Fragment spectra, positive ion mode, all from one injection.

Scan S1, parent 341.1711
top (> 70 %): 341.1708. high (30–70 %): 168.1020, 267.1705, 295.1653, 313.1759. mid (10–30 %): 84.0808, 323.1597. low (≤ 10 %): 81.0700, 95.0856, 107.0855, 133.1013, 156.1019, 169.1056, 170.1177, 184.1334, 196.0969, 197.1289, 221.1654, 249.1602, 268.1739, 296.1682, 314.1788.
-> Likely formula C16H24N2O6 ([M+H]+, ion C16H25N2O6+). Elutes at 260 s.
Fragment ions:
  m/z 341.1708 C16H25N2O6+ precursor
  m/z 323.1597 C16H23N2O5+ loss of H2O
  m/z 313.1759 C15H25N2O5+ loss of CO
  m/z 295.1653 C15H23N2O4+ loss of CH2O2
  m/z 267.1705 C14H23N2O3+ loss of C2H2O3
  m/z 249.1602 C14H21N2O2+ loss of C2H4O4
  m/z 221.1654 C13H21N2O+
  m/z 197.1289 C10H17N2O2+
  m/z 196.0969 C10H14NO3+
  m/z 184.1334 C10H18NO2+
  m/z 170.1177 C9H16NO2+
  m/z 168.1020 C9H14NO2+
  m/z 156.1019 C8H14NO2+
  m/z 107.0855 C8H11+
  m/z 95.0856 C7H11+
  m/z 84.0808 C5H10N+
  m/z 81.0700 C6H9+

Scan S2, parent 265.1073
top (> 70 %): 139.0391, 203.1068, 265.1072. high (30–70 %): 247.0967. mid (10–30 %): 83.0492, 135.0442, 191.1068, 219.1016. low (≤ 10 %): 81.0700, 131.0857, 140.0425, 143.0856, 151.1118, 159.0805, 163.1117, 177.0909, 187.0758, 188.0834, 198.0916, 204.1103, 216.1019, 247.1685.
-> Ion formula C14H17O5+; adduct and structure open. Elutes at 260 s.
Fragment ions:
  m/z 265.1072 C14H17O5+ precursor
  m/z 247.0967 C14H15O4+ loss of H2O
  m/z 219.1016 C13H15O3+ loss of CH2O2
  m/z 203.1068 C13H15O2+ loss of CH2O3
  m/z 191.1068 C12H15O2+ loss of C2H2O3
  m/z 177.0909 C11H13O2+ loss of C3H4O3
  m/z 163.1117 C11H15O+
  m/z 159.0805 C11H11O+
  m/z 139.0391 C7H7O3+
  m/z 135.0442 C8H7O2+
  m/z 131.0857 C10H11+
  m/z 83.0492 C5H7O+

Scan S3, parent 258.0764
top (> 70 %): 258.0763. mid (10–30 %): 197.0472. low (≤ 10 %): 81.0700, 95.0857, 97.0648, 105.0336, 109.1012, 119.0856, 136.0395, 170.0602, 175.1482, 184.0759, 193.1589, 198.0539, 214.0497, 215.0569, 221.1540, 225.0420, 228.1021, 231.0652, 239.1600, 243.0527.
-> Likely formula C14H11NO4 ([M+H]+, ion C14H12NO4+). Elutes at 257 s.
Fragment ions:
  m/z 258.0763 C14H12NO4+ precursor
  m/z 243.0527 C13H9NO4+•
  m/z 231.0652 C13H11O4+ loss of HCN
  m/z 225.0420 C13H7NO3+•
  m/z 215.0569 C12H9NO3+•
  m/z 214.0497 C12H8NO3+ loss of C2H4O
  m/z 197.0472 C12H7NO2+•
  m/z 184.0759 C12H10NO+ loss of C2H2O3
  m/z 170.0602 C11H8NO+ loss of C3H4O3
  m/z 136.0395 C7H6NO2+
  m/z 105.0336 C7H5O+

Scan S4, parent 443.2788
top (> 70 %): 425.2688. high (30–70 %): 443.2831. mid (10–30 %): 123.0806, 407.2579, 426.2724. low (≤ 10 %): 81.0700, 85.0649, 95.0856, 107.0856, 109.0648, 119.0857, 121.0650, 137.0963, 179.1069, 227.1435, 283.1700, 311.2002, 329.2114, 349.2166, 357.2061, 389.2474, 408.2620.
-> Ion formula C27H39O5+; adduct and structure open. Elutes at 250 s.
Fragment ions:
  m/z 443.2831 C27H39O5+ precursor
  m/z 425.2688 C27H37O4+ loss of H2O
  m/z 407.2579 C27H35O3+ loss of 2 H2O
  m/z 389.2474 C27H33O2+ loss of 3 H2O
  m/z 357.2061 C22H29O4+ loss of C5H10O
  m/z 349.2166 C24H29O2+ loss of C3H10O3
  m/z 329.2114 C21H29O3+
  m/z 311.2002 C21H27O2+
  m/z 283.1700 C19H23O2+
  m/z 227.1435 C16H19O+
  m/z 179.1069 C11H15O2+
  m/z 137.0963 C9H13O+
  m/z 123.0806 C8H11O+
  m/z 121.0650 C8H9O+
  m/z 119.0857 C9H11+
  m/z 109.0648 C7H9O+
  m/z 107.0856 C8H11+
  m/z 95.0856 C7H11+
  m/z 85.0649 C5H9O+
  m/z 81.0700 C6H9+

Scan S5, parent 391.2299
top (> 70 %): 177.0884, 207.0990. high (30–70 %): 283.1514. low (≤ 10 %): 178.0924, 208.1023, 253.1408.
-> Hexa(methoxymethyl)melamine, C15H30N6O6, [M+H]+, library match (level 2). SMILES COCN(COC)c1nc(N(COC)COC)nc(N(COC)COC)n1. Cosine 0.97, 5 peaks. Elutes at 261 s.
Fragment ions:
  m/z 207.0990 C8H11N6O+
  m/z 177.0884 C7H9N6+

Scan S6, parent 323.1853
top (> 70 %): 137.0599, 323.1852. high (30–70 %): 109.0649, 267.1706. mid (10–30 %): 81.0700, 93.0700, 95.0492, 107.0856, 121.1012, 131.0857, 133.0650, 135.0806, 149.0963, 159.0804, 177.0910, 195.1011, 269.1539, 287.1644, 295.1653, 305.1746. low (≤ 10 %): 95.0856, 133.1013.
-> Ion formula C18H27O5+; adduct and structure open. Elutes at 252 s.
Fragment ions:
  m/z 323.1852 C18H27O5+ precursor
  m/z 305.1746 C18H25O4+ loss of H2O
  m/z 287.1644 C18H23O3+ loss of 2 H2O
  m/z 269.1539 C18H21O2+ loss of 3 H2O
  m/z 195.1011 C11H15O3+
  m/z 177.0910 C11H13O2+
  m/z 159.0804 C11H11O+
  m/z 149.0963 C10H13O+
  m/z 137.0599 C8H9O2+
  m/z 135.0806 C9H11O+
  m/z 133.0650 C9H9O+
  m/z 131.0857 C10H11+
  m/z 109.0649 C7H9O+
  m/z 107.0856 C8H11+
  m/z 95.0856 C7H11+
  m/z 95.0492 C6H7O+
  m/z 93.0700 C7H9+
  m/z 81.0700 C6H9+

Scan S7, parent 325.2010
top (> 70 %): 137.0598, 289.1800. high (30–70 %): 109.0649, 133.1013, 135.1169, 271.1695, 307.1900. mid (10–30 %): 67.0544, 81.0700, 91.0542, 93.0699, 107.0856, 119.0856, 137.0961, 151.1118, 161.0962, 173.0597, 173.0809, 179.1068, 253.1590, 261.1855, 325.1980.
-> Likely formula C18H28O5 ([M+H]+, ion C18H29O5+). Elutes at 263 s.
Fragment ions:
  m/z 325.1980 C18H29O5+ precursor
  m/z 307.1900 C18H27O4+ loss of H2O
  m/z 289.1800 C18H25O3+ loss of 2 H2O
  m/z 271.1695 C18H23O2+ loss of 3 H2O
  m/z 261.1855 C17H25O2+ loss of CH2O2 + H2O
  m/z 253.1590 C18H21O+ loss of H8O4
  m/z 179.1068 C11H15O2+
  m/z 173.0809 C8H13O4+
  m/z 173.0597 C11H9O2+
  m/z 161.0962 C11H13O+
  m/z 151.1118 C10H15O+
  m/z 137.0961 C9H13O+
  m/z 137.0598 C8H9O2+
  m/z 135.1169 C10H15+
  m/z 119.0856 C9H11+
  m/z 109.0649 C7H9O+
  m/z 107.0856 C8H11+
  m/z 93.0699 C7H9+
  m/z 91.0542 C7H7+
  m/z 81.0700 C6H9+
  m/z 67.0544 C5H7+

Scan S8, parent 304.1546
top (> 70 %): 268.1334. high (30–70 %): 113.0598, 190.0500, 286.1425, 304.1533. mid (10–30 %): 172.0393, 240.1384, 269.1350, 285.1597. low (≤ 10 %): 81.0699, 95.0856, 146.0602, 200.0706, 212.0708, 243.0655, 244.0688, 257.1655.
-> Ion formula C17H22NO4+; adduct and structure open. Elutes at 254 s.
Fragment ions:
  m/z 304.1533 C17H22NO4+ precursor
  m/z 268.1334 C17H18NO2+ loss of 2 H2O
  m/z 240.1384 C16H18NO+ loss of CH2O2 + H2O
  m/z 190.0500 C10H8NO3+
  m/z 172.0393 C10H6NO2+
  m/z 146.0602 C9H8NO+
  m/z 113.0598 C6H9O2+

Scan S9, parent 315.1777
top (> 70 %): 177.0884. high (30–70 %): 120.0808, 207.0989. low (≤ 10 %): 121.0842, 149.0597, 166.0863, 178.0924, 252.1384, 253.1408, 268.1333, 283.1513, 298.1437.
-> Not annotated. Elutes at 261 s.

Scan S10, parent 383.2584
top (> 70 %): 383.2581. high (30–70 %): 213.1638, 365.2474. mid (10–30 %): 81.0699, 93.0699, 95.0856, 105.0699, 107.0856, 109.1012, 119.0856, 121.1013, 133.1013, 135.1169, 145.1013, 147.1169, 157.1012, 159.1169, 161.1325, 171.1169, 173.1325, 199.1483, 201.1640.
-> Best ion formula, uncertain: C25H35O3+. Elutes at 263 s.
Fragment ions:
  m/z 383.2581 C25H35O3+ precursor
  m/z 365.2474 C25H33O2+ loss of H2O
  m/z 213.1638 C16H21+
  m/z 201.1640 C15H21+
  m/z 199.1483 C15H19+
  m/z 173.1325 C13H17+
  m/z 171.1169 C13H15+
  m/z 161.1325 C12H17+
  m/z 159.1169 C12H15+
  m/z 157.1012 C12H13+
  m/z 147.1169 C11H15+
  m/z 145.1013 C11H13+
  m/z 135.1169 C10H15+
  m/z 119.0856 C9H11+
  m/z 109.1012 C8H13+
  m/z 107.0856 C8H11+
  m/z 105.0699 C8H9+
  m/z 95.0856 C7H11+
  m/z 93.0699 C7H9+
  m/z 81.0699 C6H9+

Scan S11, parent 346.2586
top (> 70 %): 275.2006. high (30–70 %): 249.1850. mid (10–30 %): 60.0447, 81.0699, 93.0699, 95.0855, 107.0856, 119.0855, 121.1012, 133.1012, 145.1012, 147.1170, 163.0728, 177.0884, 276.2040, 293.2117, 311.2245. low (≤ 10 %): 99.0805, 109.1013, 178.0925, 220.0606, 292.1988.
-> Likely formula C18H32O5 ([M+NH4]+, ion C18H36NO5+). Elutes at 252 s.
Fragment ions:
  m/z 293.2117 C18H29O3+ loss of 2 H2O + NH3
  m/z 275.2006 C18H27O2+ loss of H9NO3
  m/z 249.1850 C16H25O2+ loss of C2H11NO3
  m/z 147.1170 C11H15+
  m/z 145.1012 C11H13+
  m/z 119.0855 C9H11+
  m/z 109.1013 C8H13+
  m/z 107.0856 C8H11+
  m/z 99.0805 C6H11O+
  m/z 95.0855 C7H11+
  m/z 93.0699 C7H9+
  m/z 81.0699 C6H9+
Structure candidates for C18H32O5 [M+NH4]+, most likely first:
  9-epi-9-F1t-PhytoP, CCC1C(O)CC(O)C1C=CC(O)CCCCCCCC(=O)O: 12%
  other: 88%

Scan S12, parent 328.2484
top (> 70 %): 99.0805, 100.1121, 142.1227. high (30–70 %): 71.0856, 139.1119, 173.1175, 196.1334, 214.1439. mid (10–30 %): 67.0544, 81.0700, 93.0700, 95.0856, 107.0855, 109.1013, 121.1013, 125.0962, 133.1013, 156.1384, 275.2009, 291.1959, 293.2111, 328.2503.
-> Ion formula C18H34NO4+; adduct and structure open. Elutes at 258 s.
Fragment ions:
  m/z 328.2503 C18H34NO4+ precursor
  m/z 293.2111 C18H29O3+ loss of H2O + NH3
  m/z 275.2009 C18H27O2+ loss of 2 H2O + NH3
  m/z 214.1439 C11H20NO3+
  m/z 196.1334 C11H18NO2+
  m/z 173.1175 C9H17O3+
  m/z 156.1384 C9H18NO+
  m/z 142.1227 C8H16NO+
  m/z 139.1119 C9H15O+
  m/z 125.0962 C8H13O+
  m/z 109.1013 C8H13+
  m/z 107.0855 C8H11+
  m/z 100.1121 C6H14N+
  m/z 99.0805 C6H11O+
  m/z 95.0856 C7H11+
  m/z 93.0700 C7H9+
  m/z 81.0700 C6H9+
  m/z 71.0856 C5H11+
  m/z 67.0544 C5H7+

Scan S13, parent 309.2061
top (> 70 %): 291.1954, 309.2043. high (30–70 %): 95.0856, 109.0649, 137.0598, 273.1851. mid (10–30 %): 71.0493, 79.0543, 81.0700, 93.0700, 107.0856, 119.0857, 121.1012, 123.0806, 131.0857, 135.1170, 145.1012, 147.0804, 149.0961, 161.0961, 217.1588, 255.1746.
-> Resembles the [M+H-H2O]+ spectrum of FA 18:2;O3 (m/z 311.2217); the precursor differs by -H2. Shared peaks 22, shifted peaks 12. Ion formula C18H29O4+. The link is tentative. Elutes at 253 s.
Fragment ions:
  m/z 309.2043 C18H29O4+ precursor
  m/z 291.1954 C18H27O3+ loss of H2O
  m/z 273.1851 C18H25O2+ loss of 2 H2O
  m/z 255.1746 C18H23O+ loss of 3 H2O
  m/z 161.0961 C11H13O+
  m/z 149.0961 C10H13O+
  m/z 147.0804 C10H11O+
  m/z 145.1012 C11H13+
  m/z 135.1170 C10H15+
  m/z 131.0857 C10H11+
  m/z 123.0806 C8H11O+
  m/z 119.0857 C9H11+
  m/z 109.0649 C7H9O+
  m/z 107.0856 C8H11+
  m/z 95.0856 C7H11+
  m/z 93.0700 C7H9+
  m/z 81.0700 C6H9+
  m/z 79.0543 C6H7+

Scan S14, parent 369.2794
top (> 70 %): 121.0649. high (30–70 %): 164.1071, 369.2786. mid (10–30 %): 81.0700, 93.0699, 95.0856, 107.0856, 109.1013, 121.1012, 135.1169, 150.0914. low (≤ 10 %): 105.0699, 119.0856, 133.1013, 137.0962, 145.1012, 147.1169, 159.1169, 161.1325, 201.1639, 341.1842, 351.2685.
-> Ion formula C25H37O2+; adduct and structure open. Elutes at 258 s.
Fragment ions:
  m/z 369.2786 C25H37O2+ precursor
  m/z 351.2685 C25H35O+ loss of H2O
  m/z 201.1639 C15H21+
  m/z 161.1325 C12H17+
  m/z 159.1169 C12H15+
  m/z 147.1169 C11H15+
  m/z 145.1012 C11H13+
  m/z 137.0962 C9H13O+
  m/z 135.1169 C10H15+
  m/z 121.0649 C8H9O+
  m/z 119.0856 C9H11+
  m/z 109.1013 C8H13+
  m/z 107.0856 C8H11+
  m/z 105.0699 C8H9+
  m/z 95.0856 C7H11+
  m/z 93.0699 C7H9+
  m/z 81.0700 C6H9+

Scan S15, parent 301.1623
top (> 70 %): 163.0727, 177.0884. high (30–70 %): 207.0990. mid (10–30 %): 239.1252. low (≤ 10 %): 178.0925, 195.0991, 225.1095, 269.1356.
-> Likely formula C11H20N6O4 ([M+H]+, ion C11H21N6O4+). Elutes at 262 s.
Fragment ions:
  m/z 269.1356 C10H17N6O3+ loss of CH4O
  m/z 239.1252 C9H15N6O2+ loss of C2H6O2
  m/z 225.1095 C8H13N6O2+ loss of C3H8O2
  m/z 207.0990 C8H11N6O+ loss of C3H10O3
  m/z 163.0727 C6H7N6+
Structure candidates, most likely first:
  COCNc1nc(N(CO)COC)nc(N(CO)COC)n1 as [M+H-H2O]+: 18%
  COCNc1nc(NC(C)=O)nc(N(COC)COC)n1 as [M+H]+: 7%
  COCN(CO)c1nc(NCO)nc(N(COC)COC)n1 as [M+H-H2O]+: 6%
  COCNc1nc(N(C)COC)nc(N(C=O)COC)n1 as [M+H]+: 4%
  other: 65%

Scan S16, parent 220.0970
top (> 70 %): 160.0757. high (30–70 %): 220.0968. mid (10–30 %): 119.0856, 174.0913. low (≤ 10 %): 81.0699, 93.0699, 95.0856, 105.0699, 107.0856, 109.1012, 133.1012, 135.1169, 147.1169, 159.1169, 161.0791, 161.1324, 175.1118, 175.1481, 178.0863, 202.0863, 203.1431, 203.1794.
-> Ion formula C12H14NO3+; adduct and structure open. Elutes at 253 s.
Fragment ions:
  m/z 220.0968 C12H14NO3+ precursor
  m/z 202.0863 C12H12NO2+ loss of H2O
  m/z 178.0863 C10H12NO2+ loss of C2H2O
  m/z 174.0913 C11H12NO+ loss of CH2O2
  m/z 160.0757 C10H10NO+ loss of C2H4O2
  m/z 119.0856 C9H11+
  m/z 107.0856 C8H11+
  m/z 105.0699 C8H9+
  m/z 93.0699 C7H9+
  m/z 81.0699 C6H9+

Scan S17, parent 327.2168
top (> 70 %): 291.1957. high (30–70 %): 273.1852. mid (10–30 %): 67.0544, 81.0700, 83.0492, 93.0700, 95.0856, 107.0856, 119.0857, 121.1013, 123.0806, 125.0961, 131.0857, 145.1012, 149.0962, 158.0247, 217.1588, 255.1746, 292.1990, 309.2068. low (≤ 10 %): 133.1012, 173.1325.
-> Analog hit: FA 18:2;O3 | [M+H-H2O]+ | delta +15.9949 | +O. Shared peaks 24, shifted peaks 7. Ion formula C18H31O5+. The link is tentative. Elutes at 252 s.
Fragment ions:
  m/z 309.2068 C18H29O4+ loss of H2O
  m/z 291.1957 C18H27O3+ loss of 2 H2O
  m/z 273.1852 C18H25O2+ loss of 3 H2O
  m/z 255.1746 C18H23O+ loss of H8O4
  m/z 173.1325 C13H17+
  m/z 149.0962 C10H13O+
  m/z 145.1012 C11H13+
  m/z 131.0857 C10H11+
  m/z 125.0961 C8H13O+
  m/z 123.0806 C8H11O+
  m/z 119.0857 C9H11+
  m/z 107.0856 C8H11+
  m/z 95.0856 C7H11+
  m/z 93.0700 C7H9+
  m/z 83.0492 C5H7O+
  m/z 81.0700 C6H9+
  m/z 67.0544 C5H7+

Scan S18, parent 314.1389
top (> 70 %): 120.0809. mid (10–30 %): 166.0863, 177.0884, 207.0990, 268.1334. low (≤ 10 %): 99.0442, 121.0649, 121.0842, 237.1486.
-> Likely formula C18H19NO4 ([M+H]+, ion C18H20NO4+). Class: Carboxylic acids and derivatives. Elutes at 263 s.
Fragment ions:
  m/z 268.1334 C17H18NO2+ loss of CH2O2
  m/z 166.0863 C9H12NO2+
  m/z 120.0809 C8H10N+
Structure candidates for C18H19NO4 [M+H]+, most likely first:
  O=C(NC(Cc1ccccc1)C(=O)O)C(O)Cc1ccccc1 (in silico): 14%
  O=C(O)C(Cc1ccccc1)NC1OC(=O)C2C3C=CC(C3)C12: 5%
  other: 81%

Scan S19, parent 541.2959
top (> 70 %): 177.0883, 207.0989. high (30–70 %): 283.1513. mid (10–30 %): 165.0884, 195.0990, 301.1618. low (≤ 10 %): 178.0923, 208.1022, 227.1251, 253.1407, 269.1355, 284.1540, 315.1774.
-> Unknown. Elutes at 251 s.

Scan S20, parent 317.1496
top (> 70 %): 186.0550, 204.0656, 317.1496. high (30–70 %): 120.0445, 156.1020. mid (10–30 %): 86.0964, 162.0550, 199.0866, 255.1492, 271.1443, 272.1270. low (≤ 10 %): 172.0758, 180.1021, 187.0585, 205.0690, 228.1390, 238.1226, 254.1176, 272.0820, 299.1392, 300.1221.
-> Likely formula C17H20N2O4 ([M+H]+, ion C17H21N2O4+). Elutes at 254 s.
Fragment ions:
  m/z 317.1496 C17H21N2O4+ precursor
  m/z 299.1392 C17H19N2O3+ loss of H2O
  m/z 271.1443 C16H19N2O2+ loss of CH2O2
  m/z 255.1492 C16H19N2O+ loss of CH2O3
  m/z 254.1176 C16H16NO2+ loss of CH5NO2
  m/z 238.1226 C16H16NO+ loss of CH5NO3
  m/z 228.1390 C15H18NO+ loss of C2H3NO3
  m/z 204.0656 C11H10NO3+
  m/z 199.0866 C12H11N2O+
  m/z 186.0550 C11H8NO2+
  m/z 180.1021 C10H14NO2+
  m/z 172.0758 C11H10NO+
  m/z 162.0550 C9H8NO2+
  m/z 156.1020 C8H14NO2+
  m/z 120.0445 C7H6NO+
  m/z 86.0964 C5H12N+

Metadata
Organism or sample type: Alternaria
MS platform: Q Exactive
Time: 3 weeks
Extract: ethyl acetate
Method: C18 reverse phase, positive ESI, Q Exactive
Material: fungal culture extract
Title: Chemical and Genetic Fungal Diversity
